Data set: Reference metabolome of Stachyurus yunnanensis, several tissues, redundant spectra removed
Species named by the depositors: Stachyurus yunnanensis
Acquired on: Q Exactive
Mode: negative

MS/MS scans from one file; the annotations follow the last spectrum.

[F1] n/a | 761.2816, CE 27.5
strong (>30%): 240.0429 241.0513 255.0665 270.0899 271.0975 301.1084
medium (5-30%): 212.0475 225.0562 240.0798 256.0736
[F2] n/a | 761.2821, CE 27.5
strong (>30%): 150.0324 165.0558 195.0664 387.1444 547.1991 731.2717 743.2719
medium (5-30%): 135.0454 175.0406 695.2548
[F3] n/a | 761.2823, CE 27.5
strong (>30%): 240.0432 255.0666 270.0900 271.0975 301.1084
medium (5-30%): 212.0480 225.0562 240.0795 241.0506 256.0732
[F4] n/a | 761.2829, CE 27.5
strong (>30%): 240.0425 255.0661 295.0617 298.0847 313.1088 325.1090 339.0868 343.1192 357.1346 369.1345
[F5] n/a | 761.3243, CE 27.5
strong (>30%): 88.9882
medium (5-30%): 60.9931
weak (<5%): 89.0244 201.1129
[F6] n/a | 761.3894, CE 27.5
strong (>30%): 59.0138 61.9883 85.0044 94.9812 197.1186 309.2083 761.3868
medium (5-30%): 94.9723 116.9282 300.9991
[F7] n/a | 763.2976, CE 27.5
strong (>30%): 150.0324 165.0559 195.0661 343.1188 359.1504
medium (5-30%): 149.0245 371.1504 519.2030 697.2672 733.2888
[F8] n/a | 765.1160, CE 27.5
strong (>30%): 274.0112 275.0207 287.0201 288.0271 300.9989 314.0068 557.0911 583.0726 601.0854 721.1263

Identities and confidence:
F1 (761.2816): Not annotated.
F2 (761.2821): Ion formula C41H45O14-; adduct and structure open.
Ranked candidates for C41H46O14 [M-H]-: COc1cc(C=CC(=O)OCCCc2cc(OC)c3c(c2)C(CO)C(c2cc(OC)c(OC(CO)C(O)c4ccc(O)c(OC)c4)c(OC)c2)O3)ccc1O 0.10; something else 0.90
Annotated peaks: 135.0454: C8H7O2-; 150.0324: C8H6O3-•; 165.0558: C9H9O3-; 175.0406: C10H7O3-; 195.0664: C10H11O4-; 387.1444: C21H23O7-; 547.1991: C31H31O9-; 731.2717: C40H43O13- (CH2O lost); 743.2719: C41H43O13- (H2O lost)
F3 (761.2823): No confident match or formula.
F4 (761.2829): Ion formula C41H45O14-; adduct and structure open. Likely class: 2-arylbenzofuran flavonoids. (p = 0.98).
Annotated peaks: 240.0425: C14H8O4-•; 255.0661: C15H11O4-; 295.0617: C17H11O5-; 298.0847: C17H14O5-•; 313.1088: C18H17O5-; 325.1090: C19H17O5-; 339.0868: C19H15O6-; 343.1192: C19H19O6-; 357.1346: C20H21O6-; 369.1345: C21H21O6-
F5 (761.3243): No confident match or formula.
F6 (761.3894): Unknown.
F7 (763.2976): Likely formula C41H48O14 ([M-H]-, ion C41H47O14-). (p = 0.97).
Annotated peaks: 149.0245: C8H5O3-; 150.0324: C8H6O3-•; 165.0559: C9H9O3-; 195.0661: C10H11O4-; 343.1188: C19H19O6-; 359.1504: C20H23O6-; 371.1504: C21H23O6-; 519.2030: C30H31O8-; 697.2672: C40H41O11- (CH6O3 lost); 733.2888: C40H45O13- (CH2O lost)
F8 (765.1160): Ion formula C32H29O22-; adduct and structure open.
Annotated peaks: 275.0207: C13H7O7-; 288.0271: C14H8O7-•; 583.0726: C27H19O15-; 601.0854: C27H21O16-; 721.1263: C31H29O20- (CO2 lost)
